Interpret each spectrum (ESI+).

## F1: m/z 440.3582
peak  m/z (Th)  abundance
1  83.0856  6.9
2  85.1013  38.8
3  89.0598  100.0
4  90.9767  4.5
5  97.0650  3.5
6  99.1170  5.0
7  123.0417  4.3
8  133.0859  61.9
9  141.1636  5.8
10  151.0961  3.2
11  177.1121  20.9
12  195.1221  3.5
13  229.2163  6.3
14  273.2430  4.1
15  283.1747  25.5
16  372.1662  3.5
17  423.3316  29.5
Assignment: Likely formula C22H46O7 ([M+NH4]+, ion C22H50NO7+). Class: Organooxygen compounds. Estimated probability 0.98. It comes off at 9.0 min.
Possible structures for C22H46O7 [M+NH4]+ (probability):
0.45 CCCCCCCCCCOCCOCCOCCOCCOCCOCCO
0.06 CC(C)CCCCCCCOCCOCCOCCOCCOCCOCCO
0.49 something else

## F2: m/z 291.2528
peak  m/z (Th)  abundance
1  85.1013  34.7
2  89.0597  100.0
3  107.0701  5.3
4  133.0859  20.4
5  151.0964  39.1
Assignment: Composition C16H35O4+; not identified further. Class: Organooxygen compounds. Estimated probability 1.00. It comes off at 9.1 min.

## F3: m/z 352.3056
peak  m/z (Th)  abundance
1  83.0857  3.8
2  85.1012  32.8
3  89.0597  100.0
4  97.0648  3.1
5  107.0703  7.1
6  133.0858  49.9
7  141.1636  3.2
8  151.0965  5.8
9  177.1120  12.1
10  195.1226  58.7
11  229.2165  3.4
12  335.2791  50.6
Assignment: Likely formula C18H38O5 ([M+NH4]+, ion C18H42NO5+). Class: Organooxygen compounds. Estimated probability 0.99. It comes off at 9.1 min.
Possible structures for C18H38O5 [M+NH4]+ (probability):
0.37 2-[2-[2-(2-decoxyethoxy)ethoxy]ethoxy]ethanol, CCCCCCCCCCOCCOCCOCCOCCO
0.05 2-[2-[2-[2-(8-methylnonoxy)ethoxy]ethoxy]ethoxy]ethanol, CC(C)CCCCCCCOCCOCCOCCOCCO
0.58 something else

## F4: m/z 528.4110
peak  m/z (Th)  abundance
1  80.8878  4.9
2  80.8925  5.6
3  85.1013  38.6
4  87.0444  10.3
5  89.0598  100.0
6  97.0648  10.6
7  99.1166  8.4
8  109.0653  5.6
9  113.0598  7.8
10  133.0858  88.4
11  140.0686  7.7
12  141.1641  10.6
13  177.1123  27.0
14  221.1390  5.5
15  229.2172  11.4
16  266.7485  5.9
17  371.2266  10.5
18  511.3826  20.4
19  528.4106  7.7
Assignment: Likely formula C26H54O9 ([M+NH4]+, ion C26H58NO9+). Class: Organooxygen compounds. Estimated probability 0.97. It comes off at 9.1 min.
Possible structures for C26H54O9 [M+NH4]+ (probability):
0.46 CCCCCCCCCCOCCOCCOCCOCCOCCOCCOCCOCCO
0.05 CC(C)CCCCCCCOCCOCCOCCOCCOCCOCCOCCOCCO
0.49 something else

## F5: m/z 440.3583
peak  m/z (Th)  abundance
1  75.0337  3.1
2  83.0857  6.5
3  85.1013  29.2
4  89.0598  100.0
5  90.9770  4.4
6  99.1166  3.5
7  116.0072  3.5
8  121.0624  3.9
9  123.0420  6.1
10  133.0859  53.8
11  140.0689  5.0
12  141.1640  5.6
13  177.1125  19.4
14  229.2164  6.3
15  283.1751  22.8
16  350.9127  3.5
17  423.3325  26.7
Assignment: Likely formula C22H46O7 ([M+NH4]+, ion C22H50NO7+). Class: Organooxygen compounds. Estimated probability 0.97. It comes off at 9.1 min.
Possible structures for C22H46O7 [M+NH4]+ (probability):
0.45 CCCCCCCCCCOCCOCCOCCOCCOCCOCCO
0.06 CC(C)CCCCCCCOCCOCCOCCOCCOCCOCCO
0.49 something else

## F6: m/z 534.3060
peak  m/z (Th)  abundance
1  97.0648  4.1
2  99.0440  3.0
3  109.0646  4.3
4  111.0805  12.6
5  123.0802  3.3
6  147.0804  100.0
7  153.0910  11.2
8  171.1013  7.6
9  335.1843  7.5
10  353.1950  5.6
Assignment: Likely formula C29H40O8 ([M+NH4]+, ion C29H44NO8+). Estimated probability 0.97. It comes off at 9.2 min.

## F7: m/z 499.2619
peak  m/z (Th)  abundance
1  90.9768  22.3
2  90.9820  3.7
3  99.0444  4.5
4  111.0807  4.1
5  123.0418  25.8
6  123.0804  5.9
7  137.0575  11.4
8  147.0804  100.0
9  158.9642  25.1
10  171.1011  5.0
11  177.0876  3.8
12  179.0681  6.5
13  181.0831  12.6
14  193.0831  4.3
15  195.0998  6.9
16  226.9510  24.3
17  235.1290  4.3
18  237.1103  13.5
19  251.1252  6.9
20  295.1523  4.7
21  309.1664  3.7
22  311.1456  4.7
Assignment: No annotation. It comes off at 9.4 min.

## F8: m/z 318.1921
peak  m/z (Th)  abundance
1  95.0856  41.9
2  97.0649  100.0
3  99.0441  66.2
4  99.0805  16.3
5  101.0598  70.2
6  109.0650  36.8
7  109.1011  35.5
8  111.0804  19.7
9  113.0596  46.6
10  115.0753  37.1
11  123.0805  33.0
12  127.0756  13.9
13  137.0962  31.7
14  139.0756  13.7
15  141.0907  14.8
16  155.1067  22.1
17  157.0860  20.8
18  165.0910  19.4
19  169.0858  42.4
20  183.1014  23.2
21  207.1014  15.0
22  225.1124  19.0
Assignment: Likely formula C15H24O6 ([M+NH4]+, ion C15H28NO6+). Estimated probability 0.91. It comes off at 9.5 min.

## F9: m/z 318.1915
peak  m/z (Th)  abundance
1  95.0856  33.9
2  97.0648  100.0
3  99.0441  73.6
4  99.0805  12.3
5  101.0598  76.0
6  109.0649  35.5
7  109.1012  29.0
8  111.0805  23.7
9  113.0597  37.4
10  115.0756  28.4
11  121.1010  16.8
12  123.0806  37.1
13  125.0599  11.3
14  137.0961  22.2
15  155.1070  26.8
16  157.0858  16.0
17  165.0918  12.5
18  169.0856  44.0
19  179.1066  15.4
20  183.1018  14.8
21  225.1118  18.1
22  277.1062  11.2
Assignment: Likely formula C15H24O6 ([M+NH4]+, ion C15H28NO6+). Estimated probability 0.93. It comes off at 9.5 min.

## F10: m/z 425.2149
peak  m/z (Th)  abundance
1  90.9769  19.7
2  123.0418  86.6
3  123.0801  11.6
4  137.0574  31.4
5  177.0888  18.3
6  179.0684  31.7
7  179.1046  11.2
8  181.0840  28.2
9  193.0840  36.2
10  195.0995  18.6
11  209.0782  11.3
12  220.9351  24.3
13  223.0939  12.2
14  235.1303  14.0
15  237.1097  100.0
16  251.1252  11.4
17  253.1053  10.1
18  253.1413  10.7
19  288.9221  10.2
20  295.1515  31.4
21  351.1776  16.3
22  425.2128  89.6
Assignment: Likely formula C20H34O8 ([M+Na]+, ion C20H34NaO8+). Estimated probability 0.90. It comes off at 9.6 min.

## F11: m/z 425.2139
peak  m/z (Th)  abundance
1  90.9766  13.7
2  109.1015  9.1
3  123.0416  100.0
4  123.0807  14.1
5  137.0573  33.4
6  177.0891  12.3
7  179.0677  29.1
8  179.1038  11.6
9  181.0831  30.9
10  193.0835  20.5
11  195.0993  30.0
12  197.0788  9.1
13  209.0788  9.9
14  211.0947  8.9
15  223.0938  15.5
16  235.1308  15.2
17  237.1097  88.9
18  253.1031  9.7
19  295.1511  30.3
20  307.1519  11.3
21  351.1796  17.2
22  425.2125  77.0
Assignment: Likely formula C20H34O8 ([M+Na]+, ion C20H34NaO8+). Estimated probability 0.92. It comes off at 9.7 min.

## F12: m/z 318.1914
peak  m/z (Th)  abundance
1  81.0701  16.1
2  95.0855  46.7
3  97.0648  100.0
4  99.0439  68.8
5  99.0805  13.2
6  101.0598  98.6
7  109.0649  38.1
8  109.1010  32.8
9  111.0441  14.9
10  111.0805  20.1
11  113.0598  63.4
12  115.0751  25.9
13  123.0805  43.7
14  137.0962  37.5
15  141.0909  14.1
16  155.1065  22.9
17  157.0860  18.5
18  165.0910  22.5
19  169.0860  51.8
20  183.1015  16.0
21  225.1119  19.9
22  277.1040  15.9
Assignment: Likely formula C15H24O6 ([M+NH4]+, ion C15H28NO6+). Estimated probability 0.91. It comes off at 9.7 min.

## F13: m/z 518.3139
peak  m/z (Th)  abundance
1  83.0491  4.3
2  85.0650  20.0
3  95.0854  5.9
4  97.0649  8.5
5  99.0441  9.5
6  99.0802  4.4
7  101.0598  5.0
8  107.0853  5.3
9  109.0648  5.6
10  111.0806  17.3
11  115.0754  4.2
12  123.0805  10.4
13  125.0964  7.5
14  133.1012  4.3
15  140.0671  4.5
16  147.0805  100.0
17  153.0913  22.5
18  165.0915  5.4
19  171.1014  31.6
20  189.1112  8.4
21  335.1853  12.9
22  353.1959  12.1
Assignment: Likely formula C29H40O7 ([M+NH4]+, ion C29H44NO7+). Estimated probability 0.94. It comes off at 9.8 min.

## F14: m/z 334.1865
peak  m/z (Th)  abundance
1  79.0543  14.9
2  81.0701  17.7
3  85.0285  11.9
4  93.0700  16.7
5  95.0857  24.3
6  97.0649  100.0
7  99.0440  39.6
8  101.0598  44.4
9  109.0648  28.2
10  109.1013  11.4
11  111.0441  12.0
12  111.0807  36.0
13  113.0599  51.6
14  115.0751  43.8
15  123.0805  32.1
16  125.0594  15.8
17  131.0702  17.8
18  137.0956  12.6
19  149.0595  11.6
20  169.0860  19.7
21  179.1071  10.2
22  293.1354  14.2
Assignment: Likely formula C15H24O7 ([M+NH4]+, ion C15H28NO7+). Estimated probability 0.92. It comes off at 9.8 min.

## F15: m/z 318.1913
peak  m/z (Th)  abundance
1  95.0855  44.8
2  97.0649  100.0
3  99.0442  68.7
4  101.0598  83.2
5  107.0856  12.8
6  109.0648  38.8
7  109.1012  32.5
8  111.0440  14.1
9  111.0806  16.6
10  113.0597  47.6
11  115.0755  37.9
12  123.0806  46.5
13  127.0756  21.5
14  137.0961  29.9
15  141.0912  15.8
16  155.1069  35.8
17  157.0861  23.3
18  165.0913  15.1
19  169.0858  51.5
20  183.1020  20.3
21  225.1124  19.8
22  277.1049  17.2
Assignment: Likely formula C15H24O6 ([M+NH4]+, ion C15H28NO6+). Estimated probability 0.93. It comes off at 9.8 min.

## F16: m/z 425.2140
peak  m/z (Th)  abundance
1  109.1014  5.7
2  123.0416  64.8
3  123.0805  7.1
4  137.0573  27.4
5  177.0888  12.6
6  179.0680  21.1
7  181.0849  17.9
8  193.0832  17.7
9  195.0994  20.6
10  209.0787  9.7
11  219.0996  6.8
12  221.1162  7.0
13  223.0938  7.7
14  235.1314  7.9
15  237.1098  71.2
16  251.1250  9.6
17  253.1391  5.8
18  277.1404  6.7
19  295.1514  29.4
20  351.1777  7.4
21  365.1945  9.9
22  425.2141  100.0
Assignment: Likely formula C20H34O8 ([M+Na]+, ion C20H34NaO8+). Estimated probability 0.91. It comes off at 10.0 min.

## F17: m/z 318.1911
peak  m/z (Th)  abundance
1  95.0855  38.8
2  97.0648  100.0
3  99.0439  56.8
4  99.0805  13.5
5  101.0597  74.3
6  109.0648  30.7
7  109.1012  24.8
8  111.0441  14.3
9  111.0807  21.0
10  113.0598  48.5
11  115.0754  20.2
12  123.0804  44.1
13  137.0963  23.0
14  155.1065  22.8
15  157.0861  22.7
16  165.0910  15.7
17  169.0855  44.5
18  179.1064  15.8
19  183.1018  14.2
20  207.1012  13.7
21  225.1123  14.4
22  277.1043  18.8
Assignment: Likely formula C15H24O6 ([M+NH4]+, ion C15H28NO6+). Estimated probability 0.91. It comes off at 10.0 min.

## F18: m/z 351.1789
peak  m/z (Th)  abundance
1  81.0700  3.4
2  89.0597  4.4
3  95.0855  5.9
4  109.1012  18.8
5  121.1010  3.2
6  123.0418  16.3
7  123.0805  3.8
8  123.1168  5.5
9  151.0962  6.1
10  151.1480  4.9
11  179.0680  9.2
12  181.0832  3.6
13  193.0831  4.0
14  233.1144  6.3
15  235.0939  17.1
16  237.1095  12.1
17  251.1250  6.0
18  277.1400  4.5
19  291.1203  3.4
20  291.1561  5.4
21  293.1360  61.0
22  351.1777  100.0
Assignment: Likely formula C17H28O6 ([M+Na]+, ion C17H28NaO6+). Estimated probability 0.90. It comes off at 10.0 min.

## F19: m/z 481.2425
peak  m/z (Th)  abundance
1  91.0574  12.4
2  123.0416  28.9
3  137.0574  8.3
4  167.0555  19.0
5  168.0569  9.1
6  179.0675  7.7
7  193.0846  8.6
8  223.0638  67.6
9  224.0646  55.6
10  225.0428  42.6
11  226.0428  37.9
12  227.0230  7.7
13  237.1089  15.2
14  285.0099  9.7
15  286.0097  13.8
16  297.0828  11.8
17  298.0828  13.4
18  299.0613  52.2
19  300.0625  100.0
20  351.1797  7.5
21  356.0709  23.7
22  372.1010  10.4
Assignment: Not annotated. It comes off at 10.0 min.

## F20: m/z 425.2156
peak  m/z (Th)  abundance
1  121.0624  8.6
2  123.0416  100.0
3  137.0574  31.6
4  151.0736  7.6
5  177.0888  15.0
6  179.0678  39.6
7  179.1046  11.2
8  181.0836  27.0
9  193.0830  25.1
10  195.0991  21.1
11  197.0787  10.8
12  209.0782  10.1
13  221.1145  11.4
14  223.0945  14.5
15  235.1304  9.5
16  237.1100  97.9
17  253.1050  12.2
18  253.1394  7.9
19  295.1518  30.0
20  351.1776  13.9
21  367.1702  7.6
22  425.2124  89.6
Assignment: Likely formula C20H34O8 ([M+Na]+, ion C20H34NaO8+). Estimated probability 0.92. It comes off at 10.0 min.

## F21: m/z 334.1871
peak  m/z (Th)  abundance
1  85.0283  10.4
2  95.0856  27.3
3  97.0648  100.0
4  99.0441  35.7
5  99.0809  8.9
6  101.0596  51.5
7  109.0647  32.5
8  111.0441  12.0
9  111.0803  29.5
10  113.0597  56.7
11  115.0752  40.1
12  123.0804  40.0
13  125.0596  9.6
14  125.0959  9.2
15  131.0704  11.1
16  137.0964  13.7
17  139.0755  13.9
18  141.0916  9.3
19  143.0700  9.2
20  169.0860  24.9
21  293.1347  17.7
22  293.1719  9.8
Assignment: Likely formula C15H24O7 ([M+NH4]+, ion C15H28NO7+). Estimated probability 0.91. It comes off at 10.0 min.

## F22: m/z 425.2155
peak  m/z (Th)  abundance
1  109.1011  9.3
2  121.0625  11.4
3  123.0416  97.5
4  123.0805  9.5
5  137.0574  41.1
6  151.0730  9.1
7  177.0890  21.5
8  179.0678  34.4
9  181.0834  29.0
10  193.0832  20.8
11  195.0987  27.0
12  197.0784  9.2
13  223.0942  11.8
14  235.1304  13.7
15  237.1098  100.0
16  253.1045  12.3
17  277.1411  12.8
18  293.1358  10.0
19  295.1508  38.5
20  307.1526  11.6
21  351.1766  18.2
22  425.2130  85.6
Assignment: Likely formula C20H34O8 ([M+Na]+, ion C20H34NaO8+). Estimated probability 0.93. It comes off at 10.1 min.

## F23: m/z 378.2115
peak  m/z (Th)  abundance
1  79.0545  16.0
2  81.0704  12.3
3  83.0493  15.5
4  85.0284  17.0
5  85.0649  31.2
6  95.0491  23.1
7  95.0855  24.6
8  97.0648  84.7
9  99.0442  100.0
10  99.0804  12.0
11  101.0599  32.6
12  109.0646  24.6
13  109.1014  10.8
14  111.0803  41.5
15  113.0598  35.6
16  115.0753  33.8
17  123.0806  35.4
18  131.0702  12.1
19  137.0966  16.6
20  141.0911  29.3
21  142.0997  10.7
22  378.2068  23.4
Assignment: Composition C17H32NO8+; not identified further. Estimated probability 0.95. It comes off at 10.2 min.
Possible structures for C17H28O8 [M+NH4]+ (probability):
0.25 C(OCC(COCC1CO1)(COCC1CO1)COCC1CO1)C1CO1
0.75 something else

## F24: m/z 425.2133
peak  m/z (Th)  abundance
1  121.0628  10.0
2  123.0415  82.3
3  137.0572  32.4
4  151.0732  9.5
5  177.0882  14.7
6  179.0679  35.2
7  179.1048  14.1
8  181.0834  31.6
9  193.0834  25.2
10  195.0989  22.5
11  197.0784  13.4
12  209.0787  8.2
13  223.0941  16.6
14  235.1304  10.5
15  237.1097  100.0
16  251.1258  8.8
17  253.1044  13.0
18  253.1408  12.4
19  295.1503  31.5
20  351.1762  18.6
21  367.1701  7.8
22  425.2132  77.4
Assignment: Likely formula C20H34O8 ([M+Na]+, ion C20H34NaO8+). Estimated probability 0.93. It comes off at 10.2 min.

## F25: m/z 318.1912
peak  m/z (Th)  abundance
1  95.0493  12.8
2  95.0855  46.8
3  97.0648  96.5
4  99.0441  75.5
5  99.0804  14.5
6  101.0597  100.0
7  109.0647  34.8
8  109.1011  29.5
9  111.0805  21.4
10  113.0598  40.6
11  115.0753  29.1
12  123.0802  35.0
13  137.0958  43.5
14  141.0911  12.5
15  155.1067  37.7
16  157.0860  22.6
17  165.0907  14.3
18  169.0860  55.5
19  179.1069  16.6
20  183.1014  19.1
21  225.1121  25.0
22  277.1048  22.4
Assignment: Composition C15H28NO6+; not identified further. Estimated probability 0.94. It comes off at 10.2 min.

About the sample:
Source: Escherichia coli
Mass spectrometer: Q Exactive
Preparation in this study: Extracts of bacterial cultures analysed by LC-MS/MS on a Q Exactive for feature-based molecular networking.
Strain: Nissle
Data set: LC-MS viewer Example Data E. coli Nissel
Keywords: LC-MS viewer, Feature-based Molecular Networking, Metabolomics, Test Data, KO Mutant, E. coli Nissel
Accession: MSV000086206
